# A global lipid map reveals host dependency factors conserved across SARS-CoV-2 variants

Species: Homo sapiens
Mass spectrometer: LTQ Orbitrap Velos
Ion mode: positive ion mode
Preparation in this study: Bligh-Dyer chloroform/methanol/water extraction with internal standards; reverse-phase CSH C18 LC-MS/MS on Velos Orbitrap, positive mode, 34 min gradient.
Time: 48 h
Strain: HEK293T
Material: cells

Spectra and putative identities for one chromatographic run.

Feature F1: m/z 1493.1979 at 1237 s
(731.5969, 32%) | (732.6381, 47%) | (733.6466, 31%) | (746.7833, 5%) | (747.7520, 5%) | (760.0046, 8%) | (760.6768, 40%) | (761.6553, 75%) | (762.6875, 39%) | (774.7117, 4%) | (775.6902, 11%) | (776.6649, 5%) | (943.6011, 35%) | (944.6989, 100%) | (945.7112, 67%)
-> Unknown.

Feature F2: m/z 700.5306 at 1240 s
(95.0861, 7%) C7H11+ | (266.2857, 13%) C18H36N+ | (311.2595, 11%) | (337.2756, 100%) C21H37O3+ | (364.2631, 14%) C18H39NO4P+
-> Lipid PE O-34:3 (C39H74NO7P, [M+H]+), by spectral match. Class: ether phosphatidylethanolamine.

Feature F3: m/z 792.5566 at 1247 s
(91.0547, 10%) C7H7+ | (93.0704, 8%) C7H9+ | (95.0860, 14%) C7H11+ | (97.1017, 5%) C7H13+ | (105.0704, 6%) C8H9+ | (107.0861, 5%) C8H11+ | (109.1018, 8%) C8H13+ | (117.0705, 6%) C9H9+ | (119.0862, 8%) C9H11+ | (131.0863, 9%) C10H11+ | (133.1019, 5%) C10H13+ | (145.1020, 5%) C11H13+ | (184.0744, 6%) C5H15NO4P+ | (267.2697, 6%) C18H35O+ | (341.3068, 11%) C21H41O3+ | (354.2811, 7%) C24H36NO+ | (385.2758, 6%) C25H37O3+ | (651.5385, 100%) C43H71O4+ (C2H8NO4P lost)
-> The ion is C45H79NO8P+. Class: Glycerophospholipids. Confidence 0.98.

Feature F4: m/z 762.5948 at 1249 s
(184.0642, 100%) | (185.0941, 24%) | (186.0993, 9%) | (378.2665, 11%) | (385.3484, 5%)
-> No annotation.

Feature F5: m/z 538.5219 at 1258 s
(146.8527, 4%) | (252.2696, 13%) C17H34N+ | (264.2702, 100%) C18H34N+ | (282.2811, 22%) C18H36NO+ | (376.0638, 4%)
-> [M+H]+ of Cer 18:1;O2/16:0, C34H67NO3 (rule-based lipid annotation). Double-bond positions are not determined.

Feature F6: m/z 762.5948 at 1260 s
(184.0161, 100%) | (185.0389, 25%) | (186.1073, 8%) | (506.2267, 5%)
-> No confident match or formula.

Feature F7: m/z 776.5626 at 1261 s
(184.0743, 100%) C5H15NO4P+ | (185.0779, 22%) | (186.0787, 7%) | (266.2858, 5%) C18H36N+ | (364.2634, 6%) C18H39NO4P+ | (413.3072, 21%) C27H41O3+
-> The ion is C45H79NO7P+. Class: Glycerophospholipids. Confidence 0.95.

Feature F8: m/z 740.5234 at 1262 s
(120.9668, 51%) | (145.9986, 5%) C2H6NNaO3P+ | (164.0093, 100%) C2H8NNaO4P+ | (441.2400, 7%) C21H39NaO6P+ | (577.5226, 82%) C37H69O4+ (C2H7NNaO4P lost) | (599.5047, 81%) C37H68NaO4+ (C2H8NO4P lost) | (697.4820, 21%) C37H71NaO8P+ (C2H5N lost) | (740.5244, 6%) precursor
-> Ion C39H76NNaO8P+, likely [M+Na]+ of C39H76NO8P; structure open. Class: Glycerophospholipids. Confidence 0.92.

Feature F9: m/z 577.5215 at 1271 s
(93.0703, 4%) C7H9+ | (95.0860, 39%) C7H11+ | (97.1017, 23%) C7H13+ | (107.0861, 4%) C8H11+ | (109.1018, 26%) C8H13+ | (111.1174, 12%) C8H15+ | (121.1018, 14%) C9H13+ | (123.1175, 13%) C9H15+ | (135.1176, 15%) C10H15+ | (137.1332, 8%) C10H17+ | (149.1333, 7%) C11H17+ | (151.1491, 4%) C11H19+ | (237.2225, 9%) C16H29O+ | (239.2382, 10%) C16H31O+ | (247.2437, 5%) C18H31+ | (265.2542, 11%) C18H33O+ | (267.2699, 4%) C18H35O+ | (577.5222, 100%) precursor
-> The ion is C37H69O4+. Class: Glycerolipids. Confidence 1.00.

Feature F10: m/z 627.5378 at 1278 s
(91.0548, 22%) C7H7+ | (93.0704, 15%) C7H9+ | (95.0861, 41%) C7H11+ | (97.1018, 13%) C7H13+ | (105.0705, 17%) C8H9+ | (107.0861, 10%) C8H11+ | (109.1018, 22%) C8H13+ | (119.0862, 27%) C9H11+ | (121.1019, 10%) C9H13+ | (123.1176, 12%) C9H15+ | (131.0864, 8%) C10H11+ | (133.1020, 20%) C10H13+ | (147.1178, 10%) C11H15+ | (203.1807, 25%) C15H23+ | (267.2700, 8%) C18H35O+ | (341.3071, 100%) C21H41O3+ | (395.3181, 9%) C24H43O4+ | (627.5385, 42%) precursor
-> The ion is C41H71O4+. Confidence 0.96.

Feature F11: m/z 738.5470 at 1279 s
(91.0548, 9%) C7H7+ | (93.0704, 10%) C7H9+ | (95.0861, 12%) C7H11+ | (105.0704, 9%) C8H9+ | (107.0862, 8%) C8H11+ | (117.0705, 6%) C9H9+ | (119.0863, 14%) C9H11+ | (121.1019, 10%) C9H13+ | (129.0555, 14%) C6H9O3+ | (131.0863, 7%) C10H11+ | (133.1020, 11%) C10H13+ | (147.1178, 6%) C11H15+ | (157.1022, 6%) C12H13+ | (203.1806, 20%) C15H23+ | (269.2282, 8%) C20H29+ | (280.3016, 30%) C19H38N+ | (361.2759, 100%) C23H37O3+ | (378.2788, 35%) C19H41NO4P+
-> The ion is C42H77NO7P+. Confidence 1.00.

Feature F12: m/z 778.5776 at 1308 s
(93.0705, 6%) C7H9+ | (95.0862, 9%) C7H11+ | (107.0863, 5%) C8H11+ | (119.0864, 4%) C9H11+ | (121.1021, 6%) C9H13+ | (133.1022, 4%) C10H13+ | (266.2862, 11%) C18H36N+ | (364.2636, 19%) C18H39NO4P+ | (389.3076, 11%) C25H41O3+ | (415.3236, 100%) C27H43O3+
-> The ion is C45H81NO7P+. Class: Glycerophospholipids. Confidence 0.94.

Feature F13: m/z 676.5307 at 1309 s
(266.2858, 6%) C18H36N+ | (285.2442, 16%) C17H33O3+ | (313.2756, 100%) C19H37O3+ | (364.2631, 14%) C18H39NO4P+
-> Ion C37H75NO7P+, likely [M+H]+ of C37H74NO7P; structure open. Class: Glycerophospholipids. Confidence 0.99.

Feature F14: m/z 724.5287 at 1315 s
(95.0861, 10%) C7H11+ | (97.0654, 8%) C6H9O+ | (97.1018, 7%) C7H13+ | (109.1018, 8%) C8H13+ | (120.9669, 56%) | (121.1019, 10%) C9H13+ | (135.1177, 9%) C10H15+ | (145.9987, 14%) C2H6NNaO3P+ | (164.0094, 100%) C2H8NNaO4P+ | (265.2545, 7%) C18H33O+ | (279.2701, 41%) C19H35O+ | (386.2453, 8%) C18H38NNaO4P+ | (417.2402, 8%) C19H39NaO6P+ | (441.2404, 29%) C21H39NaO6P+ | (561.5277, 34%) C37H69O3+ (C2H7NNaO4P lost) | (583.5098, 25%) C37H68NaO3+ (C2H8NO4P lost) | (681.4874, 98%) C37H71NaO7P+ (C2H5N lost) | (724.5294, 12%) precursor
-> Ion C39H76NNaO7P+, likely [M+Na]+ of C39H76NO7P; structure open. Class: Glycerophospholipids. Confidence 0.95.

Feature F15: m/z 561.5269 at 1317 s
(93.0705, 19%) C7H9+ | (95.0862, 45%) C7H11+ | (97.0654, 28%) C6H9O+ | (97.1018, 23%) C7H13+ | (107.0863, 17%) C8H11+ | (109.1019, 27%) C8H13+ | (111.1175, 11%) C8H15+ | (121.1020, 31%) C9H13+ | (123.1176, 14%) C9H15+ | (135.1178, 24%) C10H15+ | (137.1331, 4%) C10H17+ | (149.1335, 12%) C11H17+ | (163.1491, 5%) C12H19+ | (261.2597, 5%) C19H33+ | (265.2542, 7%) C18H33O+ | (279.2702, 100%) C19H35O+ | (543.5186, 10%) | (561.5278, 37%) precursor
-> Tentative composition C37H69O3+. Confidence 0.87.

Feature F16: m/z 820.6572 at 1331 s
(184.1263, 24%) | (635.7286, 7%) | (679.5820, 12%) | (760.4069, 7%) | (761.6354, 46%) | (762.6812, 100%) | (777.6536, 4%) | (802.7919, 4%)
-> Not annotated.

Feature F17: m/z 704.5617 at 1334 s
(95.0863, 15%) C7H11+ | (97.1019, 12%) C7H13+ | (99.1174, 13%) C7H15+ | (109.1018, 11%) C8H13+ | (111.1175, 12%) C8H15+ | (135.1180, 13%) C10H15+ | (149.1334, 12%) C11H17+ | (184.0739, 65%) C5H15NO4P+ | (237.2229, 11%) C16H29O+ | (280.2676, 14%) | (308.2969, 28%) C20H38NO+ | (311.2605, 38%) C19H35O3+ | (312.2637, 42%) | (313.2662, 28%) | (339.2927, 30%) | (340.2946, 43%) | (341.2962, 25%) | (563.5432, 100%) C37H71O3+ (C2H8NO4P lost)
-> The ion is C39H79NO7P+. Class: Glycerophospholipids. Confidence 1.00.

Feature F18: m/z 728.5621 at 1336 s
(95.0860, 11%) C7H11+ | (97.1017, 6%) C7H13+ | (109.1018, 7%) C8H13+ | (121.1019, 5%) C9H13+ | (123.1176, 4%) C9H15+ | (266.2858, 7%) C18H36N+ | (294.3174, 12%) C20H40N+ | (337.2756, 100%) C21H37O3+ | (339.2912, 40%) C21H39O3+ | (364.2629, 9%) C18H39NO4P+ | (365.3069, 60%) C23H41O3+ | (390.2787, 6%) C20H41NO4P+ | (392.2946, 15%) C20H43NO4P+
-> Ion C41H79NO7P+, likely [M+H]+ of C41H78NO7P; structure open. Class: Glycerophospholipids. Confidence 0.99.

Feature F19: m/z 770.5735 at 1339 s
(93.0703, 11%) C7H9+ | (95.0860, 16%) C7H11+ | (97.1016, 7%) C7H13+ | (107.0860, 9%) C8H11+ | (109.1017, 11%) C8H13+ | (121.1018, 9%) C9H13+ | (123.1174, 8%) C9H15+ | (135.1175, 6%) C10H15+ | (184.0743, 38%) C5H15NO4P+ | (205.1960, 13%) C15H25+ | (267.2696, 8%) C18H35O+ | (271.2435, 8%) C20H31+ | (332.2965, 11%) C22H38NO+ | (341.3066, 93%) C21H41O3+ | (363.2904, 5%) C23H39O3+ | (395.3172, 7%) C24H43O4+ | (629.5535, 100%) C41H73O4+ (C2H8NO4P lost)
-> The ion is C43H81NO8P+. Class: Glycerophospholipids. Confidence 1.00.

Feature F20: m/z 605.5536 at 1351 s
(93.0705, 4%) C7H9+ | (95.0862, 42%) C7H11+ | (97.1018, 27%) C7H13+ | (107.0862, 4%) C8H11+ | (109.1019, 30%) C8H13+ | (111.1176, 15%) C8H15+ | (121.1020, 16%) C9H13+ | (123.1177, 15%) C9H15+ | (135.1178, 16%) C10H15+ | (137.1335, 7%) C10H17+ | (149.1335, 8%) C11H17+ | (151.1492, 5%) C11H19+ | (163.1493, 3%) C12H19+ | (165.1649, 4%) C12H21+ | (247.2437, 8%) C18H31+ | (265.2545, 22%) C18H33O+ | (267.2701, 10%) C18H35O+ | (605.5546, 100%) precursor
-> The ion is C39H73O4+. Class: Glycerolipids. Confidence 0.96.

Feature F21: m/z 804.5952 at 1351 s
(91.0548, 8%) C7H7+ | (93.0704, 8%) C7H9+ | (95.0861, 7%) C7H11+ | (105.0705, 5%) C8H9+ | (107.0862, 5%) C8H11+ | (117.0705, 5%) C9H9+ | (119.0863, 6%) C9H11+ | (121.1019, 6%) C9H13+ | (131.0864, 6%) C10H11+ | (133.1020, 5%) C10H13+ | (184.0745, 100%) C5H15NO4P+ | (185.0780, 18%) | (294.3174, 15%) C20H40N+ | (392.2948, 17%) C20H43NO4P+ | (413.3075, 59%) C27H41O3+ | (605.5541, 12%) C39H73O4+ (C8H10NO3P lost)
-> The ion is C47H83NO7P+. Class: Glycerophospholipids. Confidence 0.98.

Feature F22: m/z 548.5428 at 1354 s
(252.2704, 13%) C17H34N+ | (264.2704, 100%) C18H34N+ | (282.2811, 22%) C18H36NO+
-> Cer 18:1;O2/18:0, C36H71NO3, [M+H-H2O]+; ceramide by its class-specific fragments.

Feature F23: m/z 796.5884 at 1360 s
(184.0744, 100%) C5H15NO4P+ | (369.3383, 15%) C23H45O3+ | (655.5690, 18%) C43H75O4+ (C2H8NO4P lost)
-> The ion is C45H83NO8P+. Class: Glycerophospholipids. Confidence 1.00.

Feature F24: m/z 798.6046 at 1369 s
(95.0861, 7%) C7H11+ | (109.1018, 4%) C8H13+ | (146.9827, 25%) | (184.0745, 100%) C5H15NO4P+ | (265.2544, 4%) C18H33O+ | (593.5539, 11%) C38H73O4+ | (615.5358, 13%) | (657.5858, 56%) C43H77O4+ (C2H8NO4P lost) | (739.5306, 5%) C42H76O8P+ (C3H9N lost)
-> The ion is C45H85NO8P+. Class: Glycerophospholipids. Confidence 0.96.

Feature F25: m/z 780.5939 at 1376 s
(95.0860, 5%) C7H11+ | (294.3173, 11%) C20H40N+ | (389.3072, 100%) C25H41O3+ | (392.2944, 17%) C20H43NO4P+
-> The ion is C45H83NO7P+. Class: Glycerophospholipids. Confidence 1.00.

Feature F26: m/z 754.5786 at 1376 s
(93.0705, 11%) C7H9+ | (95.0861, 10%) C7H11+ | (97.0654, 4%) C6H9O+ | (107.0862, 9%) C8H11+ | (109.1019, 7%) C8H13+ | (119.0863, 4%) C9H11+ | (121.1020, 11%) C9H13+ | (129.0555, 11%) C6H9O3+ | (131.0864, 5%) C10H11+ | (135.1177, 8%) C10H15+ | (145.1022, 4%) C11H13+ | (159.1179, 6%) C12H15+ | (205.1964, 15%) C15H25+ | (271.2439, 17%) C20H31+ | (294.3175, 22%) C20H40N+ | (363.2917, 100%) C23H39O3+ | (392.2950, 31%) C20H43NO4P+
-> The ion is C43H81NO7P+. Class: Glycerophospholipids. Confidence 1.00.

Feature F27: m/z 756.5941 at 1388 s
(292.3016, 7%) C20H38N+ | (339.2912, 10%) C21H39O3+ | (367.3226, 100%) C23H43O3+ | (390.2789, 15%) C20H41NO4P+
-> The ion is C43H83NO7P+. Class: Glycerophospholipids. Confidence 0.99.

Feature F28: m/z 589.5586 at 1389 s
(93.0703, 31%) C7H9+ | (95.0860, 87%) C7H11+ | (97.0653, 45%) C6H9O+ | (97.1017, 47%) C7H13+ | (107.0861, 34%) C8H11+ | (109.1018, 52%) C8H13+ | (111.1174, 17%) C8H15+ | (121.1018, 57%) C9H13+ | (123.1175, 22%) C9H15+ | (135.1176, 48%) C10H15+ | (149.1333, 19%) C11H17+ | (163.1488, 10%) C12H19+ | (236.2382, 8%) | (250.2546, 10%) | (279.2699, 100%) C19H35O+ | (307.3011, 69%) C21H39O+ | (571.5474, 14%) C39H71O2+ (H2O lost) | (589.5588, 36%) precursor
-> The ion is C39H73O3+. Confidence 0.99.

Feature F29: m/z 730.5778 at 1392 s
(294.3174, 8%) C20H40N+ | (339.2914, 100%) C21H39O3+ | (367.3228, 25%) C23H43O3+ | (392.2948, 14%) C20H43NO4P+
-> The ion is C41H81NO7P+. Class: Glycerophospholipids. Confidence 0.99.
